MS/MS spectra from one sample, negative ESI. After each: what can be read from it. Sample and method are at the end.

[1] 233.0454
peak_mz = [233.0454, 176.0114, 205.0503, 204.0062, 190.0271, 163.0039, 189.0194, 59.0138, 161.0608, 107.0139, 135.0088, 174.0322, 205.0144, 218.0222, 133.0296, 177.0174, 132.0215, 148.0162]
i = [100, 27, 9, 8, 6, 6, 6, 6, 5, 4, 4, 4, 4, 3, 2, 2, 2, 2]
annotation = ["precursor", "", "C11H9O4- loss of CO", "", "C10H6O4-•", "", "", "C2H3O2-", "C10H9O2- loss of C2O3", "", "", "C10H6O3-•", "", "C11H6O5-•", "C8H5O2-", "", "", ""]
Assignment: Ion C12H9O5-, likely [M-H]- of C12H10O5; structure open. Energy setting: 27.5.
Candidates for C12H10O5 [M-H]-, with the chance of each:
  0.19 3-ethyl-4,5,7-trihydroxynaphthalene-1,2-dione, CCC1=C(O)c2c(O)cc(O)cc2C(=O)C1=O
  0.09 2-ethoxy-5,8-dihydroxynaphthalene-1,4-dione, CCOC1=CC(=O)c2c(O)ccc(O)c2C1=O (in silico)
  0.04 6-ethoxy-2,3-dihydroxynaphthalene-1,4-dione, CCOc1ccc2c(c1)C(=O)C(O)=C(O)C2=O
  0.68 other

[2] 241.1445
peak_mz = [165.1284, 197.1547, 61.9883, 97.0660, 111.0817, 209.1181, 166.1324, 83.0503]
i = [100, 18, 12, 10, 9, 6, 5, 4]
annotation = ["C11H17O- loss of C2H4O3", "", "", "C6H9O-", "C7H11O-", "C12H17O3- loss of CH4O", "", "C5H7O-"]
Assignment: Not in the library, but it fragments like 9-methoxycarbonyldec-9-enoic acid (C=C(CCCCCCCC(=O)O)C(=O)OC) offset by +14.0157 = +CH2. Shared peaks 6, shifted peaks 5. Ion C13H21O4-, neutral C13H22O4. Probably one more CH2 (methylated form or homolog); the site is not known. The link is tentative. Energy setting: 27.5.

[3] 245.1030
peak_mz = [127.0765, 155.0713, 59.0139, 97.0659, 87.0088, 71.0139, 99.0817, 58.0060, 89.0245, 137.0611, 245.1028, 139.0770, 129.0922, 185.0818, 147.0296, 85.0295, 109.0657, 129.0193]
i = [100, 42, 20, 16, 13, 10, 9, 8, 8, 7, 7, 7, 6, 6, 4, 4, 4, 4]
annotation = ["C7H11O2-", "C8H11O3- loss of C3H6O3", "C2H3O2-", "C6H9O-", "C3H3O3-", "C3H3O2-", "C6H11O-", "", "C3H5O3-", "C8H9O2-", "precursor", "C8H11O2-", "C7H13O2-", "C9H13O4- loss of C2H4O2", "C5H7O5- loss of C6H10O", "C4H5O2-", "C7H9O-", "C5H5O4-"]
Assignment: Ion C11H17O6-, likely [M-H]- of C11H18O6; structure open. Energy setting: 27.5.

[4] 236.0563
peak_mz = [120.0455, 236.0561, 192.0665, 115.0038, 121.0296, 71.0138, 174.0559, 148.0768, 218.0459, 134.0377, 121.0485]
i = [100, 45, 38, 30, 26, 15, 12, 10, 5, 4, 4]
annotation = ["C7H6NO-", "precursor", "C10H10NO3- loss of CO2", "C4H3O4-", "C7H5O2-", "C3H3O2-", "C10H8NO2- loss of CH2O3", "C9H10NO- loss of C2O4", "C11H8NO4- loss of H2O", "", ""]
Assignment: Ion formula C11H10NO5-; adduct and structure open. Likely class: Carboxylic acids and derivatives. Energy setting: 27.5.

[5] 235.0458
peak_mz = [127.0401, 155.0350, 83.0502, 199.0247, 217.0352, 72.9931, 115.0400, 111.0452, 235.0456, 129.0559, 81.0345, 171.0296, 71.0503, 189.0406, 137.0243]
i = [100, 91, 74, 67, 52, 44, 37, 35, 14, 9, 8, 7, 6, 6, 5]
annotation = ["C6H7O3-", "C7H7O4- loss of CH4O4", "C5H7O-", "C8H7O6- loss of 2 H2O", "C8H9O7- loss of H2O", "C2HO3-", "C5H7O3-", "C6H7O2-", "precursor", "C6H9O3-", "C5H5O-", "C7H7O5- loss of CH2O2 + H2O", "C4H7O-", "C7H9O6- loss of CH2O2", "C7H5O3- loss of CH6O5"]
Assignment: Ion formula C8H11O8-; adduct and structure open. Energy setting: 27.5.

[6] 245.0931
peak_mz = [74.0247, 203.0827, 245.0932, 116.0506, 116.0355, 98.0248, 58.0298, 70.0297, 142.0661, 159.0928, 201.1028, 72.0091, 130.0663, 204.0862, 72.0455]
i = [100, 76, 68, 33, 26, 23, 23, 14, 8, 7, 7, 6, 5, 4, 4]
annotation = ["C2H4NO2- glycinate", "C11H11N2O2- loss of C2H2O", "precursor", "C8H6N- (piece *c1c[nH]c2ccccc12)", "C4H6NO3- (piece *C(NC(C)=O)C(=O)O)", "C4H4NO2-", "C2H4NO-", "C3H4NO-", "C10H8N-", "C10H11N2- loss of C3H2O3", "C12H13N2O- loss of CO2", "C2H2NO2-", "C9H8N- (piece *Cc1c[nH]c2ccccc12)", "", "C3H6NO-"]
Assignment: [M-H]-, C13H14N2O3, CC(=O)NC(Cc1c[nH]c2ccccc12)C(=O)O, N-Acetyltryptophan [level 2] Stereochemistry is not determined. Class: Organic acids and derivatives / Carboxylic acids and derivatives. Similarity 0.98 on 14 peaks. Energy setting: 27.5.

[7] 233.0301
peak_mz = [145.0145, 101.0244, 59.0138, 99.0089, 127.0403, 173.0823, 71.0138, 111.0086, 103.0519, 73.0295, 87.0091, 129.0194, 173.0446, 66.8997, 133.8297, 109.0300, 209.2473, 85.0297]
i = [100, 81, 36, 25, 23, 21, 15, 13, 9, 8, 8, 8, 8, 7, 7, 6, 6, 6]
annotation = ["C5H5O5- loss of C3H4O3", "C4H5O3-", "C2H3O2-", "C4H3O3-", "C6H7O3-", "", "C3H3O2-", "C5H3O3-", "", "C3H5O2-", "C3H3O3-", "C5H5O4-", "", "", "", "C6H5O2-", "", "C4H5O2-"]
Assignment: Ion C8H9O8-, likely [M-H]- of C8H10O8; structure open. Energy setting: 27.5.

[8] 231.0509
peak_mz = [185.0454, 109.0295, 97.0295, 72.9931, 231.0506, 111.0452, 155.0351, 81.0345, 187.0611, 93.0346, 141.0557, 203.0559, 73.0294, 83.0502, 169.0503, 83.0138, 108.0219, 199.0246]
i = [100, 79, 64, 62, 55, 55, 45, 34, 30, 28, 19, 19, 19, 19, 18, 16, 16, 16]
annotation = ["C8H9O5- loss of CH2O2", "C6H5O2-", "C5H5O2-", "C2HO3-", "precursor", "C6H7O2-", "C7H7O4- loss of C2H4O3", "C5H5O-", "C8H11O5- loss of CO2", "C6H5O-", "C7H9O3- loss of C2H2O4", "C8H11O6- loss of CO", "C3H5O2-", "C5H7O-", "C8H9O4- loss of CH2O3", "C4H3O2-", "C6H4O2-•", "C8H7O6- loss of CH4O"]
Assignment: Ion formula C9H11O7-; adduct and structure open. Energy setting: 27.5.

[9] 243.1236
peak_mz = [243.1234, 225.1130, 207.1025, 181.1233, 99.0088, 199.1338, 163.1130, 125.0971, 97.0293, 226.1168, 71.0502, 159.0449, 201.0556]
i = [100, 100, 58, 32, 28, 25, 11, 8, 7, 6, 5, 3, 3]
annotation = ["precursor", "C12H17O4- loss of H2O", "C12H15O3- loss of 2 H2O", "C11H17O2- loss of CH2O3", "C4H3O3- (piece *C(=O)CCC(=O)O)", "C11H19O3- loss of CO2", "C11H15O- loss of CH4O4", "C8H13O-", "C5H5O2-", "", "C4H7O-", "", ""]
Assignment: Neutral formula C12H20O5 ([M-H]-); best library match 4-Oxododecanedioic acid, SMILES O=C(O)CCCCCCCC(=O)CCC(=O)O. In shorthand, FA 12:2;O3. Stereochemistry is not determined. Compound class: Organic acids and derivatives / Keto acids and derivatives. Energy setting: 27.5.

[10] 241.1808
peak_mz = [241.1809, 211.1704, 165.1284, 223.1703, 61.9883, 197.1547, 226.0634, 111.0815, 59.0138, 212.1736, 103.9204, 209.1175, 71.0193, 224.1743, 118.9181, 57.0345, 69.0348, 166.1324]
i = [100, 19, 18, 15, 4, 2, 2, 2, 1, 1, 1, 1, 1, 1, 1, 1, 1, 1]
annotation = ["precursor", "C13H23O2- loss of CH2O", "C11H17O- loss of C3H8O2", "C14H23O2- loss of H2O", "", "C12H21O2- loss of C2H4O", "", "C7H11O-", "C2H3O2-", "", "", "", "", "", "", "", "", ""]
Assignment: Ion formula C14H25O3-; adduct and structure open. Energy setting: 27.5.

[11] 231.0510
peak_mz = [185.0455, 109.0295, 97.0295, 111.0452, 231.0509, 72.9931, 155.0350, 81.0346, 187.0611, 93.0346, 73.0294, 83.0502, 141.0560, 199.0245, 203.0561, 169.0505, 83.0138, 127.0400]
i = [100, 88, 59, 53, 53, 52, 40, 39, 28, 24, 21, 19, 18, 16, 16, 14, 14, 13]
annotation = ["C8H9O5- loss of CH2O2", "C6H5O2-", "C5H5O2-", "C6H7O2-", "precursor", "C2HO3-", "C7H7O4- loss of C2H4O3", "C5H5O-", "C8H11O5- loss of CO2", "C6H5O-", "C3H5O2-", "C5H7O-", "C7H9O3- loss of C2H2O4", "C8H7O6- loss of CH4O", "C8H11O6- loss of CO", "C8H9O4- loss of CH2O3", "C4H3O2-", "C6H7O3-"]
Assignment: Ion formula C9H11O7-; adduct and structure open. Energy setting: 27.5.

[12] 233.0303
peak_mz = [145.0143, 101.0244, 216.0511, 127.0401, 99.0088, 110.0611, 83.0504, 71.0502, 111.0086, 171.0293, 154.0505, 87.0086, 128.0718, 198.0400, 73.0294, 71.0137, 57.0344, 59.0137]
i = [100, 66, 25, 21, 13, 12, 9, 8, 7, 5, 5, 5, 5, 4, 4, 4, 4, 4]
annotation = ["C5H5O5- loss of C3H4O3", "C4H5O3-", "", "C6H7O3-", "C4H3O3-", "", "C5H7O-", "C4H7O-", "C5H3O3-", "C7H7O5- loss of CH2O3", "", "C3H3O3-", "", "", "C3H5O2-", "C3H3O2-", "", ""]
Assignment: Ion C8H9O8-, likely [M-H]- of C8H10O8; structure open. Energy setting: 27.5.

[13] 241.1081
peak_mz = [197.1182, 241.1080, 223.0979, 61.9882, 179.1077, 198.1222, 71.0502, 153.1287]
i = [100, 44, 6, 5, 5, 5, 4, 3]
annotation = ["C11H17O3- loss of CO2", "precursor", "C12H15O4- loss of H2O", "", "C11H15O2- loss of CH2O3", "", "", ""]
Assignment: Ion C12H17O5-, likely [M-H]- of C12H18O5; structure open. Energy setting: 27.5.

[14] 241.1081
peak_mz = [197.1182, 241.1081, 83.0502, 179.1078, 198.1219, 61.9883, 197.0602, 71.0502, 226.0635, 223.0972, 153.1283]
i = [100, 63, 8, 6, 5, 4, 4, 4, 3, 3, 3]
annotation = ["C11H17O3- loss of CO2", "precursor", "C5H7O-", "C11H15O2- loss of CH2O3", "", "", "", "", "", "", ""]
Assignment: Ion C12H17O5-, likely [M-H]- of C12H18O5; structure open. Energy setting: 27.5.

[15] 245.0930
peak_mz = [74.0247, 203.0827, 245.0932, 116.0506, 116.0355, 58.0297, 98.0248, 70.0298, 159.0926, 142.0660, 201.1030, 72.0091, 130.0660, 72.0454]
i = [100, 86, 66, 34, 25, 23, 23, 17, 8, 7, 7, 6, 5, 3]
annotation = ["C2H4NO2- glycinate", "C11H11N2O2- loss of C2H2O", "precursor", "C8H6N- (piece *c1c[nH]c2ccccc12)", "C4H6NO3- (piece *C(NC(C)=O)C(=O)O)", "C2H4NO-", "C4H4NO2-", "C3H4NO-", "C10H11N2- loss of C3H2O3", "C10H8N-", "C12H13N2O- loss of CO2", "C2H2NO2-", "C9H8N- (piece *Cc1c[nH]c2ccccc12)", "C3H6NO-"]
Assignment: Putatively N-Acetyltryptophan (C13H14N2O3, [M-H]-): CC(=O)NC(Cc1c[nH]c2ccccc12)C(=O)O. Compound class: Carboxylic acids and derivatives. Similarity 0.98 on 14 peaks. Energy setting: 27.5.

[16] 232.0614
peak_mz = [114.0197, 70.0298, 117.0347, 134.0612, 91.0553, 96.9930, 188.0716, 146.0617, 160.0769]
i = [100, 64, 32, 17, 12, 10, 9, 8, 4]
annotation = ["C4H4NO3-", "C3H4NO-", "C8H5O-", "C8H8NO- loss of C4H2O3", "C7H7-", "C4HO3-", "C11H10NO2- loss of CO2", "C9H8NO- loss of C3H2O3", ""]
Assignment: Ion formula C12H10NO4-; adduct and structure open. Likely class: Carboxylic acids and derivatives. Energy setting: 27.5.

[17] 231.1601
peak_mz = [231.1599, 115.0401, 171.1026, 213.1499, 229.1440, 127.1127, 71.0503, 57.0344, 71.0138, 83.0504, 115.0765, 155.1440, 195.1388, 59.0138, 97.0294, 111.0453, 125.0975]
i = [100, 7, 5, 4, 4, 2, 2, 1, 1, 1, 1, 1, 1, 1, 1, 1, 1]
annotation = ["precursor", "C5H7O3-", "C9H15O3- loss of C3H8O", "C12H21O3- loss of H2O", "", "C8H15O-", "C4H7O-", "C3H5O-", "C3H3O2-", "C5H7O-", "C6H11O2-", "C10H19O- loss of C2H4O3", "C12H19O2- loss of 2 H2O", "C2H3O2-", "C5H5O2-", "C6H7O2-", "C8H13O-"]
Assignment: Ion C12H23O4-, likely [M-H]- of C12H24O4; structure open. Energy setting: 27.5.
Candidates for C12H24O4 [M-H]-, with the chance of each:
  0.22 9,10-dihydroxydodecanoic acid, CCC(O)C(O)CCCCCCCC(=O)O
  0.13 O=C(O)CCCCCCCC(O)CCCO (in silico)
  0.08 9,11-dihydroxydodecanoic acid, CC(O)CC(O)CCCCCCCC(=O)O
  0.57 other

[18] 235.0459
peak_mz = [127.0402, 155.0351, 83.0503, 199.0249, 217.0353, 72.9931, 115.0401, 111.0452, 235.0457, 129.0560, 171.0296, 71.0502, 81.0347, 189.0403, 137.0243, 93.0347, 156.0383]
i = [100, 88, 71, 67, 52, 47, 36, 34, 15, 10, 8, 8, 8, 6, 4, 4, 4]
annotation = ["C6H7O3-", "C7H7O4- loss of CH4O4", "C5H7O-", "C8H7O6- loss of 2 H2O", "C8H9O7- loss of H2O", "C2HO3-", "C5H7O3-", "C6H7O2-", "precursor", "C6H9O3-", "C7H7O5- loss of CH2O2 + H2O", "C4H7O-", "C5H5O-", "C7H9O6- loss of CH2O2", "C7H5O3- loss of CH6O5", "", ""]
Assignment: Ion formula C8H11O8-; adduct and structure open. Energy setting: 27.5.

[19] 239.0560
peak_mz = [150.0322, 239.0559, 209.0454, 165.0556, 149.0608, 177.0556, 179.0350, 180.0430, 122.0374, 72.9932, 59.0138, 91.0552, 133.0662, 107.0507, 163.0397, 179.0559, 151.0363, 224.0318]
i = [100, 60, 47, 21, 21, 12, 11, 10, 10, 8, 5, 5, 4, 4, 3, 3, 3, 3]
annotation = ["C8H6O3-•", "precursor", "C10H9O5- loss of CH2O", "C9H9O3- loss of C2H2O3", "C9H9O2- loss of C2H2O4", "C10H9O3- loss of CH2O3", "C9H7O4- loss of C2H4O2", "C9H8O4-•", "", "C2HO3-", "C2H3O2-", "C7H7-", "C9H9O-", "", "", "", "", ""]
Assignment: Ion formula C11H11O6-; adduct and structure open. Energy setting: 27.5.

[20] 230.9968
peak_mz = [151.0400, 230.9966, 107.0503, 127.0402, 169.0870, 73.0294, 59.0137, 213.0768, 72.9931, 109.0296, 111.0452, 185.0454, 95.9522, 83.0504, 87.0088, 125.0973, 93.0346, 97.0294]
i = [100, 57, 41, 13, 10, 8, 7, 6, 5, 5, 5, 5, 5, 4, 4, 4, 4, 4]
annotation = ["C8H7O3- loss of SO3", "precursor", "C7H7O-", "C6H7O3-", "", "", "C2H3O2-", "", "C2HO3-", "C6H5O2-", "C6H7O2-", "", "", "C5H7O-", "C3H3O3-", "", "C6H5O-", "C5H5O2-"]
Assignment: Ion C8H7O6S-, likely [M-H]- of C8H8O6S; structure open. Likely class: Organic sulfuric acids and derivatives. Energy setting: 27.5.
Candidates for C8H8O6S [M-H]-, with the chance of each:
  0.44 2-[4-(sulfooxy)phenyl]acetic acid, O=C(O)Cc1ccc(OS(=O)(=O)O)cc1
  0.05 3-Hydroxyphenylaceitic acid sulfate, O=C(O)Cc1cccc(OS(=O)(=O)O)c1
  0.51 other

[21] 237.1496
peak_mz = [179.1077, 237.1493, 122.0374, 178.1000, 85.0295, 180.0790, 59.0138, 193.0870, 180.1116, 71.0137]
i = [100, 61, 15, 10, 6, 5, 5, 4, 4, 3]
annotation = ["C11H15O2- loss of C3H6O", "precursor", "C7H6O2-•", "", "C4H5O2-", "", "C2H3O2-", "C11H13O3- loss of C3H8", "", ""]
Assignment: Ion C14H21O3-, likely [M-H]- of C14H22O3; structure open. Energy setting: 27.5.
Candidates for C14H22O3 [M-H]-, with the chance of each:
  0.10 2-tert-butyl-5-(2-hydroxy-2-methylpropyl)benzene-1,4-diol, CC(C)(O)Cc1cc(O)c(C(C)(C)C)cc1O
  0.90 other

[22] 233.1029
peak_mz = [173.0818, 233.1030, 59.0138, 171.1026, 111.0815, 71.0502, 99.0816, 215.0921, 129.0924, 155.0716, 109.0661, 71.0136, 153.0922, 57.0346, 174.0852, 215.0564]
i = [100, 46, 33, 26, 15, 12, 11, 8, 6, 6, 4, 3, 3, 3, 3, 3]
annotation = ["C8H13O4- loss of C2H4O2", "precursor", "C2H3O2-", "C9H15O3- loss of CH2O3", "C7H11O-", "C4H7O-", "C6H11O-", "C10H15O5- loss of H2O", "C7H13O2-", "C8H11O3- loss of C2H6O3", "C7H9O-", "", "", "", "", ""]
Assignment: Ion formula C10H17O6-; adduct and structure open. Energy setting: 27.5.

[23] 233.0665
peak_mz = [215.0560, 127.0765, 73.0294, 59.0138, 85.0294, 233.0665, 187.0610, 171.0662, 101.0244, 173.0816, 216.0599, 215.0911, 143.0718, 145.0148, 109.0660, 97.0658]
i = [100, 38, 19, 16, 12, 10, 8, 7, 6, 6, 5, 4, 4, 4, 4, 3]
annotation = ["C9H11O6- loss of H2O", "C7H11O2-", "C3H5O2-", "C2H3O2-", "C4H5O2-", "precursor", "C8H11O5- loss of CH2O2", "C8H11O4- loss of CH2O3", "C4H5O3-", "", "", "", "C7H11O3- loss of C2H2O4", "C5H5O5- loss of C4H8O2", "", ""]
Assignment: Ion formula C9H13O7-; adduct and structure open. Energy setting: 27.5.

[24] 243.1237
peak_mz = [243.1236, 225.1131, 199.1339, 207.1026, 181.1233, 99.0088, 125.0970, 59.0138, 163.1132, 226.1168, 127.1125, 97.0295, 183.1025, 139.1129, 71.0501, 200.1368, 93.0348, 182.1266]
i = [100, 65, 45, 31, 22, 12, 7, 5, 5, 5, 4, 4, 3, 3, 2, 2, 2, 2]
annotation = ["precursor", "C12H17O4- loss of H2O", "C11H19O3- loss of CO2", "C12H15O3- loss of 2 H2O", "C11H17O2- loss of CH2O3", "C4H3O3- (piece *C(=O)CCC(=O)O)", "C8H13O-", "C2H3O2- acetate or sugar cross-ring ion", "C11H15O- loss of CH4O4", "", "", "C5H5O2-", "", "", "C4H7O-", "", "", ""]
Assignment: [M-H]-, C12H20O5, O=C(O)CCCCCCCC(=O)CCC(=O)O, 4-Oxododecanedioic acid [level 2] In shorthand, FA 12:2;O3. Compound class: Organic acids and derivatives > Keto acids and derivatives. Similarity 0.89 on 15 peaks. Energy setting: 27.5.

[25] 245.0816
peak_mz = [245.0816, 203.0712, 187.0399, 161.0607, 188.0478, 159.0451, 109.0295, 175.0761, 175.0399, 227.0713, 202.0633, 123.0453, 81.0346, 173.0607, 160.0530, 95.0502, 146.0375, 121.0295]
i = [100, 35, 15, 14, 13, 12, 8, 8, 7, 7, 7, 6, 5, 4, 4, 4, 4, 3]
annotation = ["precursor", "C12H11O3- loss of C2H2O", "C11H7O3- loss of C3H6O", "C10H9O2- loss of C4H4O2", "C11H8O3-•", "C10H7O2- loss of C4H6O2", "C6H5O2-", "C11H11O2- loss of C3H2O2", "C10H7O3- loss of C4H6O", "C14H11O3- loss of H2O", "C12H10O3-•", "C7H7O2-", "C5H5O-", "C11H9O2- loss of C3H4O2", "C10H8O2-•", "C6H7O-", "C9H6O2-•", "C7H5O2-"]
Assignment: Ion formula C14H13O4-; adduct and structure open. Energy setting: 27.5.

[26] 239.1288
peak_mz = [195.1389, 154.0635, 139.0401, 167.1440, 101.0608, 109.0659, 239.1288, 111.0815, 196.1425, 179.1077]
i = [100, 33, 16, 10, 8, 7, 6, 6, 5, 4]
annotation = ["C12H19O2- loss of CO2", "C8H10O3-•", "C7H7O3-", "C11H19O- loss of C2O3", "C5H9O2-", "C7H9O-", "precursor", "C7H11O-", "", "C11H15O2- loss of C2H4O2"]
Assignment: Ion C13H19O4-, likely [M-H]- of C13H20O4; structure open. Energy setting: 27.5.
Candidates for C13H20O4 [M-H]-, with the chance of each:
  0.07 CC(C)CC(=O)C1=C(O)C(CC(C)C)OC1=O
  0.07 CC(C)(C)C(=O)C1(O)OC(=O)C=C1C(C)(C)C (in silico)
  0.86 other

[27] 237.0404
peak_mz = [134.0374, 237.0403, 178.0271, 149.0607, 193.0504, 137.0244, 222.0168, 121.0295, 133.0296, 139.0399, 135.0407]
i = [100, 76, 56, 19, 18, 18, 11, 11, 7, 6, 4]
annotation = ["C8H6O2-•", "precursor", "C9H6O4-•", "C9H9O2- loss of C2O4", "C10H9O4- loss of CO2", "C7H5O3-", "C10H6O6-•", "C7H5O2-", "C8H5O2-", "C7H7O3- loss of C4H2O3", ""]
Assignment: Ion C11H9O6-, likely [M-H]- of C11H10O6; structure open. Energy setting: 27.5.
Candidates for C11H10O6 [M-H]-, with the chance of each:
  0.30 5-[(E)-2-carboxyethenyl]-2-hydroxy-3-methoxybenzoic acid, COc1cc(C=CC(=O)O)cc(C(=O)O)c1O
  0.08 2-[(4-hydroxy-3-methoxyphenyl)methylidene]propanedioic acid, COc1cc(C=C(C(=O)O)C(=O)O)ccc1O
  0.03 2-[(3-hydroxy-4-methoxyphenyl)methylidene]propanedioic acid, COc1ccc(C=C(C(=O)O)C(=O)O)cc1O
  0.59 other

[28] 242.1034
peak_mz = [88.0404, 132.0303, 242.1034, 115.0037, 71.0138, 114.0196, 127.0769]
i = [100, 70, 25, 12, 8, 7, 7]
annotation = ["C3H6NO2-", "C4H6NO4-", "precursor", "C4H3O4-", "C3H3O2-", "C4H4NO3-", "C7H11O2-"]
Assignment: Ion C11H16NO5-, likely [M-H]- of C11H17NO5; structure open. Likely class: Carboxylic acids and derivatives. Energy setting: 27.5.
Candidates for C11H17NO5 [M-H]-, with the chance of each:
  0.15 CCCC=CCC(=O)NC(CC(=O)O)C(=O)O (in silico)
  0.85 other

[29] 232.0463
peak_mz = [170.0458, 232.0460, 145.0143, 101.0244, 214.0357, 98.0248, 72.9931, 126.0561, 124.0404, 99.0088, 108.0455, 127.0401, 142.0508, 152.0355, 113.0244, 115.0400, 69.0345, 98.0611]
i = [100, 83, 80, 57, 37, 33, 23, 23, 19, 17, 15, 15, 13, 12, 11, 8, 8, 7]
annotation = ["C7H8NO4- loss of CH2O3", "precursor", "C5H5O5- loss of C3H5NO2", "C4H5O3-", "C8H8NO6- loss of H2O", "C4H4NO2-", "C2HO3-", "C6H8NO2-", "C6H6NO2-", "C4H3O3-", "C6H6NO-", "C6H7O3-", "C6H8NO3- loss of C2H2O4", "C7H6NO3- loss of CH4O4", "C5H5O3-", "C5H7O3-", "C4H5O-", "C5H8NO-"]
Assignment: Ion C8H10NO7-, likely [M-H]- of C8H11NO7; structure open. Energy setting: 27.5.
Candidates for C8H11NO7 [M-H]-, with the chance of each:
  0.13 NC(CC1(C(=O)O)CC(O)C(=O)O1)C(=O)O (in silico)
  0.87 other

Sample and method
Organism listed for the study: Saraca dives
Instrument: Q Exactive
Data set: Reference metabolome of Saraca dives, several tissues, redundant spectra removed
